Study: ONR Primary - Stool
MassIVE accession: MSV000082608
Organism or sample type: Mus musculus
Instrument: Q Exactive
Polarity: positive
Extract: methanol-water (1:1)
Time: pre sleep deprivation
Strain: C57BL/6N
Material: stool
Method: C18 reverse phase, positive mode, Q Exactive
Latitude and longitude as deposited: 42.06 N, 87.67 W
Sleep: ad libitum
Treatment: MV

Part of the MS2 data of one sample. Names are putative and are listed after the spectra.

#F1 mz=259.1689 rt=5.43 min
(259.169,0.500)[C17H23O2+ (precursor)]  (241.159,0.081)[C17H21O+ (loss of H2O)]  (224.124,0.562)  (215.119,0.284)  (214.167,0.051)
(213.163,1.000)[C16H21+ (loss of CH2O2)]  (206.113,0.072)  (199.148,0.100)[C15H19+ (loss of C2H4O2)]  (196.093,0.043)  (185.132,0.103)[C14H17+ (loss of C3H6O2)]
(173.132,0.046)[C13H17+ (loss of C4H6O2)]  (171.117,0.173)[C13H15+ (loss of C4H8O2)]  (161.132,0.103)[C12H17+ (loss of C5H6O2)]  (159.117,0.155)[C12H15+]  (157.101,0.158)[C12H13+]
(147.117,0.050)[C11H15+]  (145.101,0.138)[C11H13+]  (143.085,0.094)[C11H11+]  (133.101,0.095)[C10H13+]  (119.085,0.088)[C9H11+]
(117.070,0.040)  (109.101,0.083)[C8H13+]  (107.085,0.092)[C8H11+]  (105.070,0.104)[C8H9+]  (95.085,0.116)[C7H11+]
(93.070,0.041)[C7H9+]  (91.054,0.040)  (81.070,0.106)[C6H9+]
#F2 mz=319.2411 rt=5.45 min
(319.242,1.000)[C24H31+ (precursor)]  (277.195,0.049)[C21H25+ (loss of C3H6)]  (263.179,0.054)[C20H23+ (loss of C4H8)]  (237.164,0.050)[C18H21+ (loss of C6H10)]  (225.163,0.051)[C17H21+ (loss of C7H10)]
(223.148,0.045)[C17H19+ (loss of C7H12)]  (211.148,0.051)[C16H19+]  (209.133,0.120)[C16H17+]  (199.148,0.026)[C15H19+]  (171.116,0.095)[C13H15+]
(169.102,0.022)[C13H13+]  (161.132,0.028)[C12H17+]  (157.101,0.023)[C12H13+]  (149.132,0.025)[C11H17+]  (119.086,0.030)[C9H11+]
(95.086,0.100)[C7H11+]  (81.070,0.048)[C6H9+]
#F3 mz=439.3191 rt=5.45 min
(439.317,0.922)[C29H43O3+ (precursor)]  (421.309,0.395)[C29H41O2+ (loss of H2O)]  (203.178,0.434)[C15H23+]  (201.163,0.631)[C15H21+]  (189.164,0.744)[C14H21+]
(187.148,0.783)[C14H19+]  (175.148,0.477)[C13H19+]  (173.132,0.623)[C13H17+]  (171.116,0.309)[C13H15+]  (163.148,0.355)[C12H19+]
(161.132,0.509)[C12H17+]  (159.117,0.533)[C12H15+]  (157.101,0.384)[C12H13+]  (149.132,0.395)[C11H17+]  (149.095,0.424)[C10H13O+]
(147.117,0.595)[C11H15+]  (145.101,0.498)[C11H13+]  (135.117,0.528)[C10H15+]  (133.101,0.537)[C10H13+]  (131.085,0.298)[C10H11+]
(121.101,0.471)[C9H13+]  (119.085,0.731)[C9H11+]  (109.101,0.424)[C8H13+]  (107.085,0.631)[C8H11+]  (105.070,0.312)[C8H9+]
(95.085,1.000)[C7H11+]  (93.070,0.394)[C7H9+]  (81.070,0.383)[C6H9+]
#F4 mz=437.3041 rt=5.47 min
(419.291,0.270)  (391.300,0.177)[C28H39O+ (loss of CH2O2)]  (201.164,0.597)[C15H21+]  (199.148,0.226)[C15H19+]  (189.163,0.249)[C14H21+]
(189.126,0.178)  (187.147,1.000)[C14H19+]  (185.133,0.246)[C14H17+]  (175.148,0.667)[C13H19+]  (173.132,0.278)[C13H17+]
(171.116,0.534)[C13H15+]  (163.148,0.230)[C12H19+]  (161.132,0.278)[C12H17+]  (159.117,0.293)[C12H15+]  (149.133,0.245)[C11H17+]
(147.117,0.457)[C11H15+]  (145.101,0.881)[C11H13+]  (133.101,0.238)[C10H13+]  (131.086,0.175)[C10H11+]  (121.101,0.571)[C9H13+]
(119.086,0.581)[C9H11+]  (109.101,0.253)[C8H13+]  (107.085,0.510)[C8H11+]  (105.070,0.215)[C8H9+]  (95.085,0.473)[C7H11+]
(93.070,0.192)[C7H9+]  (81.070,0.534)[C6H9+]  (69.070,0.205)[C5H9+]
#F5 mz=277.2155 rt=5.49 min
(277.216,1.000)[C18H29O2+ (precursor)]  (259.206,0.138)[C18H27O+ (loss of H2O)]  (185.132,0.068)  (163.148,0.101)[C12H19+]  (163.112,0.103)[C11H15O+]
(161.132,0.133)[C12H17+]  (151.112,0.065)[C10H15O+]  (149.132,0.210)[C11H17+]  (147.117,0.141)[C11H15+]  (145.100,0.104)[C11H13+]
(135.117,0.302)[C10H15+]  (133.101,0.155)[C10H13+]  (121.101,0.287)[C9H13+]  (119.086,0.133)[C9H11+]  (109.101,0.135)[C8H13+]
(107.085,0.305)[C8H11+]  (105.070,0.129)[C8H9+]  (99.080,0.069)[C6H11O+]  (95.085,0.279)[C7H11+]  (93.070,0.408)[C7H9+]
(91.054,0.095)[C7H7+]  (83.085,0.074)[C6H11+]  (81.070,0.305)[C6H9+]  (79.054,0.199)[C6H7+]  (71.086,0.101)[C5H11+]
(69.070,0.110)[C5H9+]  (67.054,0.251)[C5H7+]  (55.055,0.085)[C4H7+]
#F6 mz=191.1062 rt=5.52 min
(191.106,1.000)[C12H15O2+ (precursor)]  (176.083,0.063)[C11H12O2+•]  (173.132,0.054)  (173.096,0.200)[C12H13O+ (loss of H2O)]  (163.147,0.030)
(163.111,0.200)[C11H15O+ (loss of CO)]  (149.132,0.062)  (149.024,0.025)  (147.117,0.043)[C11H15+ (loss of CO2)]  (146.060,0.130)
(145.101,0.172)[C11H13+ (loss of CH2O2)]  (135.117,0.329)[C10H15+ (loss of C2O2)]  (135.080,0.273)[C9H11O+ (loss of C3H4O)]  (133.102,0.036)[C10H13+ (loss of C2H2O2)]  (131.085,0.047)[C10H11+ (loss of C2H4O2)]
(121.101,0.267)[C9H13+ (loss of C3H2O2)]  (119.085,0.056)[C9H11+ (loss of C3H4O2)]  (109.101,0.115)[C8H13+ (loss of C4H2O2)]  (107.085,0.223)[C8H11+ (loss of C4H4O2)]  (105.070,0.052)[C8H9+ (loss of C4H6O2)]
(95.085,0.100)[C7H11+ (loss of C5H4O2)]  (93.070,0.120)[C7H9+ (loss of C5H6O2)]  (83.086,0.064)[C6H11+]  (81.070,0.061)[C6H9+]  (71.909,0.026)
(70.883,0.025)  (67.054,0.035)[C5H7+]  (66.059,0.021)
#F7 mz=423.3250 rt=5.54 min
(203.180,0.506)[C15H23+]  (201.163,0.545)[C15H21+]  (199.148,0.201)[C15H19+]  (189.163,0.438)[C14H21+]  (189.127,0.335)[C13H17O+]
(187.148,0.341)[C14H19+]  (177.164,0.273)[C13H21+]  (175.148,0.281)[C13H19+]  (173.132,0.392)[C13H17+]  (163.148,0.302)[C12H19+]
(161.132,0.382)[C12H17+]  (159.117,0.472)[C12H15+]  (149.132,0.375)[C11H17+]  (149.096,0.896)[C10H13O+]  (147.117,0.447)[C11H15+]
(145.101,0.366)[C11H13+]  (135.117,0.353)[C10H15+]  (133.101,0.565)[C10H13+]  (123.117,0.300)[C9H15+]  (121.101,0.468)[C9H13+]
(119.085,0.462)[C9H11+]  (109.101,0.579)[C8H13+]  (107.086,0.619)[C8H11+]  (105.070,0.351)[C8H9+]  (95.085,1.000)[C7H11+]
(93.070,0.332)[C7H9+]  (81.070,0.574)[C6H9+]  (69.070,0.247)[C5H9+]
#F8 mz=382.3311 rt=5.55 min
(382.331,1.000)[C23H44NO3+ (precursor)]  (109.101,0.027)[C8H13+]  (107.086,0.014)  (104.107,0.273)[C5H14NO+]  (102.091,0.429)[C5H12NO+]
(95.085,0.077)[C7H11+]  (81.070,0.070)[C6H9+]  (69.045,0.023)  (67.055,0.064)[C5H7+]  (60.081,0.030)[C3H10N+]

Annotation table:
F1 (259.1689): Ion formula C17H23O2+; adduct and structure open.
F2 (319.2411): Ion formula C24H31+; adduct and structure open.
F3 (439.3191): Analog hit: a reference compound | CC(=CCCC(C)C1CCC2(C)C3=CCC4C(C)(C)C(=O)CCC4(C)C3CCC12C)C(=O)O | [M+H]+ | delta -16.0313 | -CH4. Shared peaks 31, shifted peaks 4. That gives C29H42O3 ([M+H]+). Treat the relationship as a lead only.
F4 (437.3041): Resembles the [M+H-H2O]+ spectrum of enoxolone (CC1(C(=O)O)CCC2(C)CCC3(C)C(=CC(=O)C4C5(C)CCC(O)C(C)(C)C5CCC43C)C2C1, m/z 453.3363); the precursor differs by -CH4. (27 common, 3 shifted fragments) That gives C29H41O3+. Treat the relationship as a lead only.
F5 (277.2155): Ion formula C18H29O2+; adduct and structure open.
F6 (191.1062): Ion formula C12H15O2+; adduct and structure open.
F7 (423.3250): Ion formula C29H43O2+; adduct and structure open.
F8 (382.3311): Ion formula C23H44NO3+; adduct and structure open.
